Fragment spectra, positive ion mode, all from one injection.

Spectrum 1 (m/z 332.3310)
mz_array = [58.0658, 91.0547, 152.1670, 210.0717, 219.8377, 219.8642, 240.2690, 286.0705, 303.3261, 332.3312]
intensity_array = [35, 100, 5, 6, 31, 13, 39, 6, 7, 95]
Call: Benzyl-dimethyl-tetradecylammonium, CCCCCCCCCCCCCC[N+](C)(C)Cc1ccccc1 or a close isomer (C23H42N, [M]+). Estimated probability 0.93. tR 5.5 min.
Peaks: m/z 58.0658 C3H8N+; m/z 91.0547 C7H7+; m/z 240.2690 C16H34N+ (loss of C7H8); m/z 332.3312 precursor
Chance of each structure for C23H42N [M]+: 93% Benzyl-dimethyl-tetradecylammonium, CCCCCCCCCCCCCC[N+](C)(C)Cc1ccccc1; 7% not listed

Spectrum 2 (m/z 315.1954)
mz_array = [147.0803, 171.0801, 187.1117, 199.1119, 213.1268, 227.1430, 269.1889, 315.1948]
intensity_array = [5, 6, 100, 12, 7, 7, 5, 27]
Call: C20H26O3, seen as [M+H]+. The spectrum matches 1,4a-dimethyl-9-oxo-7-propan-2-yl-3,4,10,10a-tetrahydro-2H-phenanthrene-1-carboxylic acid, CC(C)c1ccc2c(c1)C(=O)CC1C(C)(C(=O)O)CCCC21C (MSI level 2). tR 5.5 min.
Peaks: m/z 147.0803 C10H11O+ (loss of C10H16O2); m/z 171.0801 C12H11O+ (loss of C8H16O2); m/z 187.1117 C13H15O+ (loss of C7H12O2); m/z 199.1119 C14H15O+ (loss of C6H12O2); m/z 227.1430 C16H19O+ (loss of C4H8O2); m/z 315.1948 precursor

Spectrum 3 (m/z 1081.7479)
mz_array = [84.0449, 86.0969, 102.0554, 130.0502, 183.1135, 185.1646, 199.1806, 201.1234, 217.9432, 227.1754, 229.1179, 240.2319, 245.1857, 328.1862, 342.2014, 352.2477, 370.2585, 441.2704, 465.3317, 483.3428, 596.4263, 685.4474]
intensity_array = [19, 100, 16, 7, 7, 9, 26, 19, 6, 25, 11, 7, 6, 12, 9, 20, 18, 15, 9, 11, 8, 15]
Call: C55H101N8O13+; most likely C55H97N7O13 as [M+NH4]+. No structure assigned. Class: Peptidomimetics. Estimated probability 0.95. tR 6.2 min.
Peaks: m/z 84.0449 C4H6NO+; m/z 86.0969 C5H12N+; m/z 102.0554 C4H8NO2+; m/z 130.0502 C5H8NO3+; m/z 183.1135 C9H15N2O2+; m/z 185.1646 C10H21N2O+; m/z 199.1806 C11H23N2O+; m/z 201.1234 C9H17N2O3+; m/z 227.1754 C12H23N2O2+; m/z 229.1179 C10H17N2O4+; m/z 240.2319 C15H30NO+; m/z 245.1857 C12H25N2O3+; m/z 328.1862 C13H24N6O4+•; m/z 352.2477 C18H32N4O3+•

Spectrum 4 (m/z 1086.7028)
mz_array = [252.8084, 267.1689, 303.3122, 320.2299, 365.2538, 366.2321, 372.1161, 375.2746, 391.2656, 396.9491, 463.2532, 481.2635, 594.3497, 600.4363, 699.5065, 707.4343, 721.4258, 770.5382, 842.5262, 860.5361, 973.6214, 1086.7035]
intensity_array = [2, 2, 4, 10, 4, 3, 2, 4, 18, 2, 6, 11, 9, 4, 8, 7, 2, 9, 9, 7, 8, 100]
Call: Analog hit: Surfactin B | CC(C)CCCCCCCCC1CC(=O)NC(CCC(=O)O)C(=O)NC(CC(C)C)C(=O)NC(CC(C)C)C(=O)NC(C(C)C)C(=O)NC(CC(=O)O)C(=O)NC(CC(C)C)C(=O)NC(CC(C)C)C(=O)O1 | [M+Na]+ | delta +42.0470 | +C3H6. Ion C55H97N7NaO13+, neutral C55H97N7O13. Probably C3H6 more (longer chain); the site is not known. Treat the relationship as a lead only. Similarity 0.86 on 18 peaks. tR 6.4 min.
Peaks: m/z 267.1689 C12H24N2NaO3+; m/z 320.2299 C13H30N5O4+; m/z 391.2656 C14H36N6NaO5+; m/z 1086.7035 precursor

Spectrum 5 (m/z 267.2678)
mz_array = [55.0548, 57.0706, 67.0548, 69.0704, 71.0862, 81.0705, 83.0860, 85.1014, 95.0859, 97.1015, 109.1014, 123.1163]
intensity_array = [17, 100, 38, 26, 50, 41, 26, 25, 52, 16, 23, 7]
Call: Ion formula C18H35O+; adduct and structure open. Estimated probability 1.00. tR 6.3 min.
Peaks: m/z 55.0548 C4H7+; m/z 57.0706 C4H9+; m/z 67.0548 C5H7+; m/z 69.0704 C5H9+ (loss of C13H26O); m/z 71.0862 C5H11+ (loss of C13H24O); m/z 81.0705 C6H9+ (loss of C12H26O); m/z 83.0860 C6H11+ (loss of C12H24O); m/z 85.1014 C6H13+ (loss of C12H22O); m/z 95.0859 C7H11+ (loss of C11H24O); m/z 97.1015 C7H13+ (loss of C11H22O); m/z 109.1014 C8H13+ (loss of C10H22O); m/z 123.1163 C9H15+ (loss of C9H20O)

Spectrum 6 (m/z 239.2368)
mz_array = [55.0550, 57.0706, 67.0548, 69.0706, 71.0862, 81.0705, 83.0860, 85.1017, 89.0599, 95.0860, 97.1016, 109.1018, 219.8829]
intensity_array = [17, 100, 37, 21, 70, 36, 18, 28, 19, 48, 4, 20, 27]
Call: Ion formula C16H31O+; adduct and structure open. Class: Fatty Acyls. Estimated probability 1.00. tR 6.1 min.
Peaks: m/z 55.0550 C4H7+ (loss of C12H24O); m/z 57.0706 C4H9+ (loss of C12H22O); m/z 67.0548 C5H7+ (loss of C11H24O); m/z 69.0706 C5H9+ (loss of C11H22O); m/z 71.0862 C5H11+ (loss of C11H20O); m/z 81.0705 C6H9+ (loss of C10H22O); m/z 83.0860 C6H11+ (loss of C10H20O); m/z 85.1017 C6H13+ (loss of C10H18O); m/z 95.0860 C7H11+ (loss of C9H20O); m/z 97.1016 C7H13+ (loss of C9H18O); m/z 109.1018 C8H13+ (loss of C8H18O)

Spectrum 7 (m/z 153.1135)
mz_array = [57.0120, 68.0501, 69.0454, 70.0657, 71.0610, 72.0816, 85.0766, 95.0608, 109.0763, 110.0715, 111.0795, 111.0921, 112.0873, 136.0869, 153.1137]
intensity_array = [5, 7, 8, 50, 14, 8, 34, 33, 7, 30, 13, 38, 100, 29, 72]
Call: Ion formula C7H13N4+; adduct and structure open. Estimated probability 1.00. tR 7.6 min.
Peaks: m/z 68.0501 C4H6N+ (loss of C3H7N3); m/z 69.0454 C3H5N2+ (loss of C4H8N2); m/z 70.0657 C4H8N+ (loss of C3H5N3); m/z 71.0610 C3H7N2+ (loss of C4H6N2); m/z 72.0816 C4H10N+ (loss of C3H3N3); m/z 85.0766 C4H9N2+ (loss of C3H4N2); m/z 95.0608 C5H7N2+ (loss of C2H6N2); m/z 109.0763 C6H9N2+ (loss of CH4N2); m/z 110.0715 C5H8N3+ (loss of C2H5N); m/z 111.0921 C6H11N2+ (loss of CH2N2); m/z 112.0873 C5H10N3+ (loss of C2H3N); m/z 136.0869 C7H10N3+ (loss of NH3); m/z 153.1137 precursor

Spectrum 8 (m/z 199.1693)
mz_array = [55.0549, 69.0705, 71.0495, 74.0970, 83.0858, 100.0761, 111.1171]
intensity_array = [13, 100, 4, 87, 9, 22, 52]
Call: C12H23O2+; most likely C12H22O2 as [M+H]+. No structure assigned. Estimated probability 0.97. tR 6.0 min.
Peaks: m/z 55.0549 C4H7+ (loss of C8H16O2); m/z 69.0705 C5H9+ (loss of C7H14O2); m/z 71.0495 C4H7O+ (loss of C8H16O); m/z 83.0858 C6H11+ (loss of C6H12O2); m/z 111.1171 C8H15+ (loss of C4H8O2)

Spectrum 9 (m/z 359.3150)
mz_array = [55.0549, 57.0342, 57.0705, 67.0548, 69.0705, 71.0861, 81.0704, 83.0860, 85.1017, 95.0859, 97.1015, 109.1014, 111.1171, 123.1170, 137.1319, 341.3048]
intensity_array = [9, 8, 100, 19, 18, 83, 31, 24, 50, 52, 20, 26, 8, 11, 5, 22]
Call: Lipid MG 18:0 (C21H42O4, [M+H]+), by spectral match. tR 6.3 min.
Peaks: m/z 55.0549 C4H7+; m/z 57.0342 C3H5O+; m/z 57.0705 C4H9+; m/z 67.0548 C5H7+; m/z 69.0705 C5H9+; m/z 71.0861 C5H11+; m/z 81.0704 C6H9+; m/z 83.0860 C6H11+; m/z 85.1017 C6H13+; m/z 95.0859 C7H11+; m/z 97.1015 C7H13+; m/z 109.1014 C8H13+; m/z 111.1171 C8H15+; m/z 123.1170 C9H15+; m/z 137.1319 C10H17+; m/z 341.3048 C21H41O3+ (loss of H2O)

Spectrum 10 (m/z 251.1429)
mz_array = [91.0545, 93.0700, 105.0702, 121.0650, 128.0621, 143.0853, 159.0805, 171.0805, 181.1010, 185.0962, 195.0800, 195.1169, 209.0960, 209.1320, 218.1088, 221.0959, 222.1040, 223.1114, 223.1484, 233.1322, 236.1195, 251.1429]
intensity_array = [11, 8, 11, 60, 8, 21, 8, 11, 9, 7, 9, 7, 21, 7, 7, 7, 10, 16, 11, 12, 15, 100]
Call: Ion formula C18H19O+; adduct and structure open. Estimated probability 0.99. tR 5.1 min.
Peaks: m/z 91.0545 C7H7+ (loss of C11H12O); m/z 93.0700 C7H9+ (loss of C11H10O); m/z 105.0702 C8H9+ (loss of C10H10O); m/z 121.0650 C8H9O+ (loss of C10H10); m/z 128.0621 C10H8+•; m/z 143.0853 C11H11+ (loss of C7H8O); m/z 159.0805 C11H11O+ (loss of C7H8); m/z 171.0805 C12H11O+ (loss of C6H8); m/z 181.1010 C14H13+ (loss of C4H6O); m/z 185.0962 C13H13O+ (loss of C5H6); m/z 195.0800 C14H11O+ (loss of C4H8); m/z 195.1169 C15H15+ (loss of C3H4O); m/z 209.0960 C15H13O+ (loss of C3H6); m/z 209.1320 C16H17+ (loss of C2H2O); m/z 218.1088 C17H14+•; m/z 221.0959 C16H13O+ (loss of C2H6); m/z 222.1040 C16H14O+•; m/z 223.1114 C16H15O+ (loss of C2H4); m/z 223.1484 C17H19+ (loss of CO); m/z 233.1322 C18H17+ (loss of H2O); m/z 236.1195 C17H16O+•; m/z 251.1429 precursor

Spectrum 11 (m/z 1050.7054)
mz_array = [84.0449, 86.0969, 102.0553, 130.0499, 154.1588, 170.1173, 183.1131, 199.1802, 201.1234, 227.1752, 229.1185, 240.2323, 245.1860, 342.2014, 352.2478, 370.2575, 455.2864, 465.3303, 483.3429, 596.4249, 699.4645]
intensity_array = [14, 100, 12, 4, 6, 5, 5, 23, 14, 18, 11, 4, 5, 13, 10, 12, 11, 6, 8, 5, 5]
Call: C54H96N7O13+; most likely C54H95N7O13 as [M+H]+. No structure assigned. Class: Peptidomimetics. Estimated probability 0.98. tR 6.3 min.
Peaks: m/z 84.0449 C4H6NO+; m/z 86.0969 C5H12N+; m/z 102.0553 C4H8NO2+; m/z 130.0499 C5H8NO3+; m/z 154.1588 C10H20N+; m/z 170.1173 C9H16NO2+; m/z 183.1131 C9H15N2O2+; m/z 199.1802 C11H23N2O+; m/z 201.1234 C9H17N2O3+; m/z 227.1752 C12H23N2O2+; m/z 229.1185 C10H17N2O4+; m/z 240.2323 C15H30NO+; m/z 245.1860 C12H25N2O3+; m/z 370.2575 C16H32N7O3+; m/z 465.3303 C21H45N4O7+; m/z 483.3429 C26H47N2O6+; m/z 596.4249 C27H58N5O9+
Chance of each structure for C54H95N7O13 [M+H]+: 19% CC(C)CCCCCCCCCC1CC(=O)NC(CCC(=O)O)C(=O)NC(CC(C)C)C(=O)NC(CC(C)C)C(=O)NC(CC(C)C)C(=O)NC(CC(=O)O)C(=O)NC(CC(C)C)C(=O)NC(CC(C)C)C(=O)O1 (in silico); 3% [Ile4,7]Surfactin, CCCCCCCCCCCCC1CC(=O)NC(CCC(=O)O)C(=O)NC(CC(C)C)C(=O)NC(CC(C)C)C(=O)NC(C(C)CC)C(=O)NC(CC(=O)O)C(=O)NC(CC(C)C)C(=O)NC(C(C)CC)C(=O)O1; 78% not listed

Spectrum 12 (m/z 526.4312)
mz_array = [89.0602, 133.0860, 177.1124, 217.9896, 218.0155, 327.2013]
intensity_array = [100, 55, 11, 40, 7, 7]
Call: C27H60NO8+; most likely C27H56O8 as [M+NH4]+. No structure assigned. Estimated probability 0.95. tR 6.0 min.
Peaks: m/z 327.2013 C14H31O8+ (loss of C13H29N)
Chance of each structure for C27H56O8 [M+NH4]+: 19% CCCCCCCCCCCCCOCCOCCOCCOCCOCCOCCOCCO; 10% CCCCCCCCCCCC(C)OCCOCCOCCOCCOCCOCCOCCO (in silico); 71% not listed

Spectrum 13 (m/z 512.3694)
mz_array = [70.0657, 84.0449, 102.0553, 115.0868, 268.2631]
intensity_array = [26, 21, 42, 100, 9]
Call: Ion formula C27H50N3O6+; adduct and structure open. Estimated probability 0.94. tR 5.6 min.
Peaks: m/z 70.0657 C4H8N+; m/z 84.0449 C4H6NO+; m/z 102.0553 C4H8NO2+; m/z 115.0868 C5H11N2O+; m/z 268.2631 C17H34NO+

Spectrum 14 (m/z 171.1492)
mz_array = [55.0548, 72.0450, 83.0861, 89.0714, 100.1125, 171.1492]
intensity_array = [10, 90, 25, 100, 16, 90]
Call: C9H19N2O+; most likely C9H18N2O as [M+H]+. No structure assigned. Estimated probability 0.90. tR 5.4 min.
Peaks: m/z 55.0548 C4H7+ (loss of C5H12N2O); m/z 72.0450 C3H6NO+ (loss of C6H13N); m/z 83.0861 C6H11+ (loss of C3H8N2O); m/z 89.0714 C3H9N2O+ (loss of C6H10); m/z 100.1125 C6H14N+ (loss of C3H5NO); m/z 171.1492 precursor
Chance of each structure for C9H18N2O [M+H]+: 28% 3-Cyclohexyl-1,1-dimethylurea, CN(C)C(=O)NC1CCCCC1; 72% not listed

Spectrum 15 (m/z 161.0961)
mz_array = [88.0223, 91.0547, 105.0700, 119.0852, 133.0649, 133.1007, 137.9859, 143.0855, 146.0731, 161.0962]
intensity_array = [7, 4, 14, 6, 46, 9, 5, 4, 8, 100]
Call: Ion formula C11H13O+; adduct and structure open. Estimated probability 1.00. tR 5.8 min.
Peaks: m/z 91.0547 C7H7+ (loss of C4H6O); m/z 105.0700 C8H9+ (loss of C3H4O); m/z 119.0852 C9H11+ (loss of C2H2O); m/z 133.0649 C9H9O+ (loss of C2H4); m/z 133.1007 C10H13+ (loss of CO); m/z 143.0855 C11H11+ (loss of H2O); m/z 146.0731 C10H10O+•; m/z 161.0962 precursor

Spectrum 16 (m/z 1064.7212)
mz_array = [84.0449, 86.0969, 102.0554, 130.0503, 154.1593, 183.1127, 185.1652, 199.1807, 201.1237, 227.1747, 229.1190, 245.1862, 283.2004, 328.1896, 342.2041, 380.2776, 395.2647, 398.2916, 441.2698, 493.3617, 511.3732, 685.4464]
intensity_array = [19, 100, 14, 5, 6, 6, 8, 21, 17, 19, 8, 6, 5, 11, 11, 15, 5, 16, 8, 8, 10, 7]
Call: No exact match. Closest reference: Surfactin B, CC(C)CCCCCCCCC1CC(=O)NC(CCC(=O)O)C(=O)NC(CC(C)C)C(=O)NC(CC(C)C)C(=O)NC(C(C)C)C(=O)NC(CC(=O)O)C(=O)NC(CC(C)C)C(=O)NC(CC(C)C)C(=O)O1 ([M+H]+ 1022.6748), shifted by +42.0470 (+C3H6). So [M+H]+ of C55H97N7O13. Probably C3H6 more (longer chain); the site is not known. tR 6.4 min.
Peaks: m/z 84.0449 C4H6NO+; m/z 86.0969 C5H12N+; m/z 102.0554 C4H8NO2+; m/z 130.0503 C5H8NO3+; m/z 154.1593 C10H20N+; m/z 183.1127 C9H15N2O2+; m/z 185.1652 C10H21N2O+; m/z 199.1807 C11H23N2O+; m/z 201.1237 C9H17N2O3+; m/z 229.1190 C10H17N2O4+; m/z 245.1862 C12H25N2O3+; m/z 328.1896 C16H22N7O+; m/z 380.2776 C18H34N7O2+; m/z 395.2647 C19H39O8+; m/z 441.2698 C20H41O10+; m/z 493.3617 C23H49N4O7+

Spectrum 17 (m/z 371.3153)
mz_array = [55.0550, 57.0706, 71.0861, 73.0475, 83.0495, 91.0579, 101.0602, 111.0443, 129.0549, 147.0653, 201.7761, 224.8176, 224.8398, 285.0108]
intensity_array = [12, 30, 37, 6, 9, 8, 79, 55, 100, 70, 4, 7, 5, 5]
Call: C22H42O4, seen as [M+H]+. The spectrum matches Di(2-ethylhexyl) adipate, CCCCC(CC)COC(=O)CCCCC(=O)OCC(CC)CCCC (MSI level 2). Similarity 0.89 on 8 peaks. tR 6.5 min.
Peaks: m/z 55.0550 C4H7+; m/z 57.0706 C4H9+ (*CCCC); m/z 71.0861 C5H11+; m/z 83.0495 C5H7O+; m/z 101.0602 C5H9O2+; m/z 111.0443 C6H7O2+; m/z 129.0549 C6H9O3+; m/z 147.0653 C6H11O4+

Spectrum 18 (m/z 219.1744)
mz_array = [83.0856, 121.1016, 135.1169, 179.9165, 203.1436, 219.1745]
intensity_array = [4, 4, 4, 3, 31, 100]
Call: Ion formula C15H23O+; adduct and structure open. Estimated probability 1.00. tR 5.6 min.
Peaks: m/z 83.0856 C6H11+ (loss of C9H12O); m/z 121.1016 C9H13+ (loss of C6H10O); m/z 135.1169 C10H15+ (loss of C5H8O); m/z 203.1436 C14H19O+ (loss of CH4); m/z 219.1745 precursor
Chance of each structure: 14% 2-[1-methyl-2,4-bis(prop-1-en-2-yl)cyclohexyl]ethenone, C=C(C)C1CCC(C)(C=C=O)C(C(=C)C)C1 as [M+H]+; 5% CC1CCC(=O)C(C)(O)C=C2CC(C)(C)CC21 as [M+H-H2O]+; 4% C=C(C)C1(CCC=C=O)CCC(C)=CC1C as [M+H]+; 77% not listed

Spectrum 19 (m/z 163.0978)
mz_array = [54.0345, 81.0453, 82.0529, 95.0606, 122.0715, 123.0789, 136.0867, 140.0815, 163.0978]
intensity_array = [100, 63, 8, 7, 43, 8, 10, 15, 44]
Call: Ion formula C8H11N4+; adduct and structure open. Estimated probability 1.00. tR 6.9 min.
Peaks: m/z 54.0345 C3H4N+ (loss of C5H7N3); m/z 81.0453 C4H5N2+ (loss of C4H6N2); m/z 95.0606 C5H7N2+ (loss of C3H4N2); m/z 122.0715 C6H8N3+ (loss of C2H3N); m/z 136.0867 C7H10N3+ (loss of HCN); m/z 163.0978 precursor

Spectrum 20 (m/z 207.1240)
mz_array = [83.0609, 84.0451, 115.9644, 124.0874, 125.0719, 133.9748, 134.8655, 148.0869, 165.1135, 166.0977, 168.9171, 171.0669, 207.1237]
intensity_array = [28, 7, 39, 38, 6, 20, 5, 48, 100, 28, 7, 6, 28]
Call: Ion formula C10H15N4O+; adduct and structure open. Estimated probability 0.95. tR 6.3 min.
Peaks: m/z 83.0609 C4H7N2+ (loss of C6H8N2O); m/z 84.0451 C4H6NO+ (loss of C6H9N3); m/z 124.0874 C6H10N3+ (loss of C4H5NO); m/z 125.0719 C6H9N2O+ (loss of C4H6N2); m/z 148.0869 C8H10N3+ (loss of C2H5NO); m/z 165.1135 C8H13N4+ (loss of C2H2O); m/z 166.0977 C8H12N3O+ (loss of C2H3N); m/z 207.1237 precursor

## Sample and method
Organisms in the study include: Botrytis cinerea, Bacillus subtilis
Instrument: Q Exactive HF
Study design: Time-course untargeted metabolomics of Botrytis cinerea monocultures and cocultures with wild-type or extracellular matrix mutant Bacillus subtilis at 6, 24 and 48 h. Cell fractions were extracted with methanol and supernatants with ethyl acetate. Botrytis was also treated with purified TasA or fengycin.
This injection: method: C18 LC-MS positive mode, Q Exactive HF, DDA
Study: Botrytis-Bacillus - Interaction
Keywords: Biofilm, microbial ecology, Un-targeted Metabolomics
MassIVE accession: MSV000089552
